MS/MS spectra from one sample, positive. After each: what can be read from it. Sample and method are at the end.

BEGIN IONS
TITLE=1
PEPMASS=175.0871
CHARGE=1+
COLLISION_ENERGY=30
43.018 47 C2H3O+
59.050 49 C3H7O+
69.034 22 C4H5O+
69.070 41
70.066 21 C4H8N+
72.081 57
87.045 381
91.055 114 C7H7+ (C3H4N2O lost)
94.066 28 C6H8N+ (C4H3NO lost)
105.070 48 C8H9+ (C2H2N2O lost)
106.066 24 C7H8N+ (C3H3NO lost)
107.061 35 C6H7N2+ (C4H4O lost)
112.076 34
115.087 32
118.087 23
119.061 180 C7H7N2+ (C3H4O lost)
119.086 116 C9H11+ (CN2O lost)
129.071 72
129.103 30
130.066 206 C9H8N+ (CH3NO lost)
131.087 50
132.045 200 C8H6NO+ (C2H5N lost)
133.066 45 C9H9O+ (CH2N2 lost)
133.077 114 C8H9N2+ (C2H2O lost)
133.102 69
147.045 131
147.081 122
147.093 64 C9H11N2+ (CO lost)
147.118 47
148.113 28
157.066 38
157.077 143 C10H9N2+ (H2O lost)
157.106 66
158.061 484 C10H8NO+ (NH3 lost)
164.108 19
175.088 999 C10H11N2O+ precursor
END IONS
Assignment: Composition C10H11N2O+; not identified further.

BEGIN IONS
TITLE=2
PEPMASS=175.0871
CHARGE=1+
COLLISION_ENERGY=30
43.018 50 C2H3O+
45.034 24 C2H5O+
59.050 40 C3H7O+
69.070 72
72.081 65
81.070 21 C6H9+ (C4H2N2O lost)
87.045 318
91.055 64 C7H7+ (C3H4N2O lost)
94.066 45 C6H8N+ (C4H3NO lost)
105.070 77 C8H9+ (C2H2N2O lost)
106.066 23 C7H8N+ (C3H3NO lost)
107.061 51 C6H7N2+ (C4H4O lost)
112.077 28
116.071 22
119.061 184 C7H7N2+ (C3H4O lost)
119.086 125 C9H11+ (CN2O lost)
129.070 70
129.103 23
129.111 30
130.066 182 C9H8N+ (CH3NO lost)
131.086 38
132.045 128 C8H6NO+ (C2H5N lost)
133.066 46 C9H9O+ (CH2N2 lost)
133.077 117 C8H9N2+ (C2H2O lost)
133.102 77
134.061 20 C8H8NO+ (C2H3N lost)
147.045 79
147.056 22 C8H7N2O+ (C2H4 lost)
147.081 157
147.093 55 C9H11N2+ (CO lost)
147.118 55
157.066 45
157.077 119 C10H9N2+ (H2O lost)
157.107 33
158.061 427 C10H8NO+ (NH3 lost)
175.088 999 C10H11N2O+ precursor
END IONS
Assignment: Composition C10H11N2O+; not identified further.

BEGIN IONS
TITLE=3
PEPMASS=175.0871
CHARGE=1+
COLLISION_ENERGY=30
43.018 36 C2H3O+
59.049 39 C3H7O+
69.034 31 C4H5O+
69.070 67
72.081 55
81.070 22 C6H9+ (C4H2N2O lost)
87.045 376
91.055 62 C7H7+ (C3H4N2O lost)
93.070 24 C7H9+ (C3H2N2O lost)
94.066 33 C6H8N+ (C4H3NO lost)
105.070 73 C8H9+ (C2H2N2O lost)
107.061 58 C6H7N2+ (C4H4O lost)
112.076 32
118.087 31
119.050 31 C8H7O+ (C2H4N2 lost)
119.061 152 C7H7N2+ (C3H4O lost)
119.086 101 C9H11+ (CN2O lost)
129.071 59
129.103 30
129.111 33
130.066 220 C9H8N+ (CH3NO lost)
131.086 50
132.045 162 C8H6NO+ (C2H5N lost)
133.066 58 C9H9O+ (CH2N2 lost)
133.077 108 C8H9N2+ (C2H2O lost)
133.102 91
147.045 88
147.081 168
147.093 47 C9H11N2+ (CO lost)
147.118 53
157.066 56
157.077 163 C10H9N2+ (H2O lost)
157.107 39
158.061 471 C10H8NO+ (NH3 lost)
158.082 22
175.088 999 C10H11N2O+ precursor
END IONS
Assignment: Composition C10H11N2O+; not identified further.

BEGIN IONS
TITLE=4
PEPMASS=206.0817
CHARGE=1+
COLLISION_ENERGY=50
47.916 107
55.018 99 C3H3O+
58.066 142 C3H8N+
59.050 94 C3H7O+
69.070 164 C5H9+
76.076 859
79.055 115 C6H7+
102.056 170 C4H8NO2+
117.071 163 C9H9+ (C2H3NO3 lost)
118.066 294 C8H8N+ (C3H4O3 lost)
120.082 354 C8H10N+ (C3H2O3 lost)
121.066 117 C8H9O+ (C3H3NO2 lost)
124.040 136 C6H6NO2+ (C5H6O lost)
126.056 103 C6H8NO2+ (C5H4O lost)
132.082 462 C9H10N+ (C2H2O3 lost)
136.077 147 C8H10NO+ (C3H2O2 lost)
146.061 175 C9H8NO+ (C2H4O2 lost)
147.093 173
153.975 134
160.077 488 C10H10NO+ (CH2O2 lost)
160.085 162
160.113 159
161.108 112
162.092 999 C10H12NO+ (CO2 lost)
164.072 138 C9H10NO2+ (C2H2O lost)
177.103 138
178.088 345 C10H12NO2+ (CO lost)
188.072 245 C11H10NO2+ (H2O lost)
188.081 116
189.104 249
206.082 595 C11H12NO3+ precursor
END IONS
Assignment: Composition C11H12NO3+; not identified further.

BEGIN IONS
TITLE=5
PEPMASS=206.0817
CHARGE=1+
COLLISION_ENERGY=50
55.055 144 C4H7+
57.070 185
58.066 315 C3H8N+
74.024 177 C2H4NO2+
76.076 794
84.045 117 C4H6NO+
93.070 139 C7H9+
95.050 176 C6H7O+
102.056 190 C4H8NO2+
105.070 123 C8H9+
106.066 147 C7H8N+
108.045 122 C6H6NO+ (C5H6O2 lost)
108.081 142 C7H10N+ (C4H2O3 lost)
115.055 148 C9H7+ (C2H5NO3 lost)
118.066 159 C8H8N+ (C3H4O3 lost)
120.082 290 C8H10N+ (C3H2O3 lost)
122.061 486 C7H8NO+ (C4H4O2 lost)
132.045 178 C8H6NO+ (C3H6O2 lost)
132.082 310 C9H10N+ (C2H2O3 lost)
136.077 195 C8H10NO+ (C3H2O2 lost)
144.082 133 C10H10N+ (CH2O3 lost)
146.061 246 C9H8NO+ (C2H4O2 lost)
146.098 150
146.105 143
147.045 172 C9H7O2+ (C2H5NO lost)
150.092 188 C9H12NO+ (C2O2 lost)
150.112 128
160.077 923 C10H10NO+ (CH2O2 lost)
161.061 183 C10H9O2+ (CH3NO lost)
162.092 690 C10H12NO+ (CO2 lost)
164.072 329 C9H10NO2+ (C2H2O lost)
176.080 185
178.059 117
178.088 455 C10H12NO2+ (CO lost)
188.072 211 C11H10NO2+ (H2O lost)
206.082 999 C11H12NO3+ precursor
END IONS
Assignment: Composition C11H12NO3+; not identified further.

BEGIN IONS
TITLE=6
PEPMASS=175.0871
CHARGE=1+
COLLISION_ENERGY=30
43.018 34 C2H3O+
45.034 31 C2H5O+
59.050 70 C3H7O+
69.034 33 C4H5O+
69.070 41
70.066 30 C4H8N+
72.081 52
87.045 403
91.055 121 C7H7+ (C3H4N2O lost)
105.071 58 C8H9+ (C2H2N2O lost)
107.061 29 C6H7N2+ (C4H4O lost)
112.076 43
116.071 27
117.071 30 C9H9+ (CH2N2O lost)
119.050 25 C8H7O+ (C2H4N2 lost)
119.061 133 C7H7N2+ (C3H4O lost)
119.086 128 C9H11+ (CN2O lost)
129.070 75
129.103 28
130.066 188 C9H8N+ (CH3NO lost)
130.087 27
131.086 53
132.045 143 C8H6NO+ (C2H5N lost)
133.065 59 C9H9O+ (CH2N2 lost)
133.077 114 C8H9N2+ (C2H2O lost)
133.102 86
147.045 126
147.081 157
147.093 44 C9H11N2+ (CO lost)
147.118 62
148.113 61
157.066 66
157.077 126 C10H9N2+ (H2O lost)
157.106 56
158.061 453 C10H8NO+ (NH3 lost)
175.088 999 C10H11N2O+ precursor
END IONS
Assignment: Composition C10H11N2O+; not identified further.

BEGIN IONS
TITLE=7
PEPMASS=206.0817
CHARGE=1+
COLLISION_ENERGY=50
49.057 120
57.024 106
58.066 235 C3H8N+
59.050 131 C3H7O+
76.076 683
91.055 125 C7H7+
93.070 135 C7H9+
118.066 214 C8H8N+ (C3H4O3 lost)
120.082 321 C8H10N+ (C3H2O3 lost)
132.082 461 C9H10N+ (C2H2O3 lost)
136.077 145 C8H10NO+ (C3H2O2 lost)
146.061 310 C9H8NO+ (C2H4O2 lost)
146.098 217
147.092 193
150.093 117 C9H12NO+ (C2O2 lost)
153.973 117
160.077 406 C10H10NO+ (CH2O2 lost)
162.092 999 C10H12NO+ (CO2 lost)
164.072 289 C9H10NO2+ (C2H2O lost)
170.119 157
178.060 114
178.087 292 C10H12NO2+ (CO lost)
188.072 302 C11H10NO2+ (H2O lost)
188.108 189
189.104 289
206.082 557 C11H12NO3+ precursor
END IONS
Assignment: Composition C11H12NO3+; not identified further.

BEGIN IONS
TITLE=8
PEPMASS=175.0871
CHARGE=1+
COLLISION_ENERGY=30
43.018 38 C2H3O+
59.050 46 C3H7O+
60.056 30
69.070 64
70.066 28 C4H8N+
72.081 76
73.085 27
87.045 345
91.055 101 C7H7+ (C3H4N2O lost)
94.066 29 C6H8N+ (C4H3NO lost)
105.070 83 C8H9+ (C2H2N2O lost)
106.066 38 C7H8N+ (C3H3NO lost)
107.061 79 C6H7N2+ (C4H4O lost)
112.077 25
118.087 27
119.061 258 C7H7N2+ (C3H4O lost)
119.086 99 C9H11+ (CN2O lost)
129.071 64
130.066 214 C9H8N+ (CH3NO lost)
131.086 51
132.045 150 C8H6NO+ (C2H5N lost)
133.066 41 C9H9O+ (CH2N2 lost)
133.077 172 C8H9N2+ (C2H2O lost)
133.102 71
147.045 93
147.081 137
147.093 43 C9H11N2+ (CO lost)
147.118 63
157.030 31
157.066 43
157.077 123 C10H9N2+ (H2O lost)
157.106 58
158.061 409 C10H8NO+ (NH3 lost)
160.053 26
164.108 34
175.088 999 C10H11N2O+ precursor
END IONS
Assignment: Composition C10H11N2O+; not identified further.

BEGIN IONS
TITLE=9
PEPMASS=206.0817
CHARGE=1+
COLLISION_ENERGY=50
46.977 101
55.001 105
56.987 111
58.066 296 C3H8N+
67.034 103
68.101 108
76.076 818
79.891 103
84.924 105
89.088 105
95.050 125 C6H7O+
107.046 120
110.061 119 C6H8NO+ (C5H4O2 lost)
117.881 100
118.066 237 C8H8N+ (C3H4O3 lost)
120.082 373 C8H10N+ (C3H2O3 lost)
122.061 205 C7H8NO+ (C4H4O2 lost)
132.082 459 C9H10N+ (C2H2O3 lost)
132.090 128
134.097 175 C9H12N+ (C2O3 lost)
136.077 132 C8H10NO+ (C3H2O2 lost)
146.097 192
147.069 121 C9H9NO+•
150.092 198 C9H12NO+ (C2O2 lost)
154.188 153
160.077 502 C10H10NO+ (CH2O2 lost)
160.113 155
162.092 999 C10H12NO+ (CO2 lost)
164.072 271 C9H10NO2+ (C2H2O lost)
175.915 116
178.088 460 C10H12NO2+ (CO lost)
178.124 174
178.134 134
188.072 241 C11H10NO2+ (H2O lost)
206.082 744 C11H12NO3+ precursor
END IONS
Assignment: Composition C11H12NO3+; not identified further.

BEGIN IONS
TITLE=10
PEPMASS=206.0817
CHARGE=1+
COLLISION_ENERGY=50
55.018 256 C3H3O+
55.055 196 C4H7+
58.066 358 C3H8N+
59.050 134 C3H7O+
69.034 161 C4H5O+
74.024 187 C2H4NO2+
76.076 994
84.045 157 C4H6NO+
102.055 166 C4H8NO2+
105.070 240 C8H9+
106.066 191 C7H8N+
108.082 145 C7H10N+ (C4H2O3 lost)
110.061 153 C6H8NO+ (C5H4O2 lost)
118.066 148 C8H8N+ (C3H4O3 lost)
120.082 380 C8H10N+ (C3H2O3 lost)
121.085 139
122.061 479 C7H8NO+ (C4H4O2 lost)
132.081 537 C9H10N+ (C2H2O3 lost)
136.077 400 C8H10NO+ (C3H2O2 lost)
146.061 337 C9H8NO+ (C2H4O2 lost)
146.097 125
147.045 165 C9H7O2+ (C2H5NO lost)
150.092 236 C9H12NO+ (C2O2 lost)
153.906 134
160.077 999 C10H10NO+ (CH2O2 lost)
160.084 173
160.113 282
162.092 700 C10H12NO+ (CO2 lost)
164.072 261 C9H10NO2+ (C2H2O lost)
178.059 176
178.087 587 C10H12NO2+ (CO lost)
178.096 124
178.124 154
188.072 297 C11H10NO2+ (H2O lost)
188.129 160
206.082 925 C11H12NO3+ precursor
END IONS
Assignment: Composition C11H12NO3+; not identified further.

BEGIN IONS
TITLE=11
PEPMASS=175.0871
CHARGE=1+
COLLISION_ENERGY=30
43.018 30 C2H3O+
59.050 49 C3H7O+
69.034 27 C4H5O+
69.070 62
70.066 20 C4H8N+
72.081 42
87.045 366
91.055 66 C7H7+ (C3H4N2O lost)
93.070 21 C7H9+ (C3H2N2O lost)
94.066 39 C6H8N+ (C4H3NO lost)
105.070 63 C8H9+ (C2H2N2O lost)
107.061 54 C6H7N2+ (C4H4O lost)
112.076 21
118.087 20
119.050 28 C8H7O+ (C2H4N2 lost)
119.061 37 C7H7N2+ (C3H4O lost)
119.086 100 C9H11+ (CN2O lost)
129.070 63
129.111 30
130.066 182 C9H8N+ (CH3NO lost)
130.087 25
131.086 35
132.045 150 C8H6NO+ (C2H5N lost)
133.065 56 C9H9O+ (CH2N2 lost)
133.077 39 C8H9N2+ (C2H2O lost)
133.102 70
147.045 51
147.081 133
147.093 31 C9H11N2+ (CO lost)
147.118 45
148.113 28
157.066 44
157.077 155 C10H9N2+ (H2O lost)
157.106 52
158.061 494 C10H8NO+ (NH3 lost)
175.088 999 C10H11N2O+ precursor
END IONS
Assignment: Composition C10H11N2O+; not identified further.

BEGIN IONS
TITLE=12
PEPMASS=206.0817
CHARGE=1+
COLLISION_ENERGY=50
55.055 166 C4H7+
58.066 223 C3H8N+
69.070 162 C5H9+
76.076 959
95.050 130 C6H7O+
99.003 133
105.070 177 C8H9+
107.050 131 C7H7O+ (C4H5NO2 lost)
117.071 168 C9H9+ (C2H3NO3 lost)
118.066 225 C8H8N+ (C3H4O3 lost)
120.082 284 C8H10N+ (C3H2O3 lost)
122.061 157 C7H8NO+ (C4H4O2 lost)
132.082 316 C9H10N+ (C2H2O3 lost)
136.077 171 C8H10NO+ (C3H2O2 lost)
146.061 237 C9H8NO+ (C2H4O2 lost)
160.077 437 C10H10NO+ (CH2O2 lost)
160.084 133
162.057 196 C9H8NO2+ (C2H4O lost)
162.092 999 C10H12NO+ (CO2 lost)
164.072 239 C9H10NO2+ (C2H2O lost)
165.144 128
170.118 167
178.052 162 C9H8NO3+ (C2H4 lost)
178.088 351 C10H12NO2+ (CO lost)
188.072 313 C11H10NO2+ (H2O lost)
206.083 520 C11H12NO3+ precursor
END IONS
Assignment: Composition C11H12NO3+; not identified further.

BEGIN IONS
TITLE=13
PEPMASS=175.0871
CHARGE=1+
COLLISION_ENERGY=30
43.018 47 C2H3O+
45.034 37 C2H5O+
55.018 22 C3H3O+
59.050 89 C3H7O+
69.034 28 C4H5O+
69.070 58
70.066 35 C4H8N+
72.081 65
87.045 364
91.055 133 C7H7+ (C3H4N2O lost)
105.070 80 C8H9+ (C2H2N2O lost)
112.076 47
117.071 25 C9H9+ (CH2N2O lost)
119.061 135 C7H7N2+ (C3H4O lost)
119.086 127 C9H11+ (CN2O lost)
129.071 75
129.103 41
130.066 154 C9H8N+ (CH3NO lost)
130.087 24
131.086 55
132.045 112 C8H6NO+ (C2H5N lost)
132.082 23 C9H10N+ (HNCO lost)
133.066 50 C9H9O+ (CH2N2 lost)
133.077 71 C8H9N2+ (C2H2O lost)
133.102 94
147.045 121
147.081 145
147.093 66 C9H11N2+ (CO lost)
147.118 55
148.113 91
157.065 36
157.077 99 C10H9N2+ (H2O lost)
157.102 29
157.108 32
158.061 378 C10H8NO+ (NH3 lost)
175.088 999 C10H11N2O+ precursor
END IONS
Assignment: Composition C10H11N2O+; not identified further.

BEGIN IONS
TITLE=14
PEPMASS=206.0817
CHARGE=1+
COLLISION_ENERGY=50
55.055 151 C4H7+
58.066 320 C3H8N+
67.055 111 C5H7+
69.070 129 C5H9+
76.076 906
81.034 126 C5H5O+
84.045 194 C4H6NO+
91.055 188 C7H7+
95.050 140 C6H7O+
102.055 132 C4H8NO2+
108.082 120 C7H10N+ (C4H2O3 lost)
118.074 116
120.082 367 C8H10N+ (C3H2O3 lost)
121.066 137 C8H9O+ (C3H3NO2 lost)
122.061 196 C7H8NO+ (C4H4O2 lost)
124.076 161 C7H10NO+ (C4H2O2 lost)
132.082 343 C9H10N+ (C2H2O3 lost)
134.061 125 C8H8NO+ (C3H4O2 lost)
136.077 153 C8H10NO+ (C3H2O2 lost)
139.846 118
146.061 294 C9H8NO+ (C2H4O2 lost)
146.097 265
150.104 111
154.118 115
160.077 381 C10H10NO+ (CH2O2 lost)
160.084 117
160.113 233
162.092 999 C10H12NO+ (CO2 lost)
164.072 209 C9H10NO2+ (C2H2O lost)
170.119 133
178.087 518 C10H12NO2+ (CO lost)
178.123 219
188.072 291 C11H10NO2+ (H2O lost)
188.129 120
189.104 160
206.082 732 C11H12NO3+ precursor
END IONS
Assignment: Composition C11H12NO3+; not identified further.

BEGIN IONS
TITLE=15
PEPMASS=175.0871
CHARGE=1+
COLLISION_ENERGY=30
43.018 34 C2H3O+
59.050 55 C3H7O+
69.070 55
72.081 54
73.085 26
87.045 348
91.055 101 C7H7+ (C3H4N2O lost)
94.066 33 C6H8N+ (C4H3NO lost)
105.070 61 C8H9+ (C2H2N2O lost)
106.066 36 C7H8N+ (C3H3NO lost)
107.061 58 C6H7N2+ (C4H4O lost)
112.076 35
118.087 22
119.050 35 C8H7O+ (C2H4N2 lost)
119.061 180 C7H7N2+ (C3H4O lost)
119.086 110 C9H11+ (CN2O lost)
129.071 63
130.066 217 C9H8N+ (CH3NO lost)
131.086 47
132.045 156 C8H6NO+ (C2H5N lost)
133.066 61 C9H9O+ (CH2N2 lost)
133.077 127 C8H9N2+ (C2H2O lost)
133.102 70
147.045 94
147.081 146
147.093 55 C9H11N2+ (CO lost)
147.118 51
148.113 32
157.029 21
157.066 42
157.077 139 C10H9N2+ (H2O lost)
157.102 37
157.106 40
158.061 401 C10H8NO+ (NH3 lost)
164.108 21
175.088 999 C10H11N2O+ precursor
END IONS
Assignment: Composition C10H11N2O+; not identified further.

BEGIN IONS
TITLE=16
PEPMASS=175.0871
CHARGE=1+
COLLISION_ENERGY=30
43.018 30 C2H3O+
45.034 26 C2H5O+
59.049 48 C3H7O+
69.034 31 C4H5O+
69.070 67
70.066 24 C4H8N+
72.045 19
72.081 39
81.070 24 C6H9+ (C4H2N2O lost)
87.045 358
91.055 53 C7H7+ (C3H4N2O lost)
94.066 24 C6H8N+ (C4H3NO lost)
105.070 55 C8H9+ (C2H2N2O lost)
107.061 65 C6H7N2+ (C4H4O lost)
117.071 24 C9H9+ (CH2N2O lost)
119.061 27 C7H7N2+ (C3H4O lost)
119.086 105 C9H11+ (CN2O lost)
129.070 48
129.111 27
130.066 190 C9H8N+ (CH3NO lost)
130.087 23
131.086 25
132.045 151 C8H6NO+ (C2H5N lost)
133.065 56 C9H9O+ (CH2N2 lost)
133.077 21 C8H9N2+ (C2H2O lost)
133.102 79
147.045 61
147.081 130
147.093 38 C9H11N2+ (CO lost)
147.118 48
157.066 33
157.077 166 C10H9N2+ (H2O lost)
157.101 21
157.106 40
158.061 497 C10H8NO+ (NH3 lost)
175.088 999 C10H11N2O+ precursor
END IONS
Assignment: Composition C10H11N2O+; not identified further.

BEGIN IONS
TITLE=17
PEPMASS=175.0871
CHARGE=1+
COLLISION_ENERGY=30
43.018 34 C2H3O+
59.050 28 C3H7O+
60.056 22
69.070 42
72.081 56
87.045 358
91.055 54 C7H7+ (C3H4N2O lost)
93.071 28 C7H9+ (C3H2N2O lost)
94.066 24 C6H8N+ (C4H3NO lost)
105.070 52 C8H9+ (C2H2N2O lost)
106.066 24 C7H8N+ (C3H3NO lost)
107.061 33 C6H7N2+ (C4H4O lost)
112.076 26
116.071 23
118.087 24
119.061 83 C7H7N2+ (C3H4O lost)
119.086 99 C9H11+ (CN2O lost)
129.070 76
129.103 23
129.111 44
130.066 208 C9H8N+ (CH3NO lost)
130.087 22
131.086 27
132.045 183 C8H6NO+ (C2H5N lost)
133.066 53 C9H9O+ (CH2N2 lost)
133.077 58 C8H9N2+ (C2H2O lost)
133.102 64
147.045 56
147.081 158
147.093 50 C9H11N2+ (CO lost)
147.118 44
157.066 36
157.077 147 C10H9N2+ (H2O lost)
157.106 44
158.061 493 C10H8NO+ (NH3 lost)
175.088 999 C10H11N2O+ precursor
END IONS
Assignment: Composition C10H11N2O+; not identified further.

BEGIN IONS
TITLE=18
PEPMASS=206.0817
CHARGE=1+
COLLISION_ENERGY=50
51.915 134
58.065 228 C3H8N+
76.076 903
81.070 124 C6H9+
87.994 127
88.022 122
91.055 155 C7H7+
106.074 128
108.082 169 C7H10N+ (C4H2O3 lost)
110.920 112
118.066 198 C8H8N+ (C3H4O3 lost)
119.087 138 C9H11+ (C2HNO3 lost)
120.082 288 C8H10N+ (C3H2O3 lost)
121.077 117
122.097 157 C8H12N+ (C3O3 lost)
129.094 123
130.896 109
132.082 276 C9H10N+ (C2H2O3 lost)
136.077 252 C8H10NO+ (C3H2O2 lost)
144.082 118 C10H10N+ (CH2O3 lost)
146.061 184 C9H8NO+ (C2H4O2 lost)
147.069 172 C9H9NO+•
150.092 132 C9H12NO+ (C2O2 lost)
160.077 396 C10H10NO+ (CH2O2 lost)
162.092 999 C10H12NO+ (CO2 lost)
164.107 131
170.119 115
173.866 116
178.087 424 C10H12NO2+ (CO lost)
188.072 323 C11H10NO2+ (H2O lost)
188.108 226
206.083 744 C11H12NO3+ precursor
END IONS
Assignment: Likely formula C11H11NO3 ([M+H]+, ion C11H12NO3+).
Structure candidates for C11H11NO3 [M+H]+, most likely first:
- Indolelactic acid, O=C(O)C(O)Cc1c[nH]c2ccccc12, p=12%
- other, p=88%

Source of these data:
Acquired on: Thermo Orbitrap Exploris 480
Extract: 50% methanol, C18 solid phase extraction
Clinical group: ME/CFS patient
Material: feces
Run details: condition: MECFS; sample source: Fecal sample; chromatography: Reversed phase; CORTECS UPLC T3 (50 x 2.1mm, 1.6um)
Project: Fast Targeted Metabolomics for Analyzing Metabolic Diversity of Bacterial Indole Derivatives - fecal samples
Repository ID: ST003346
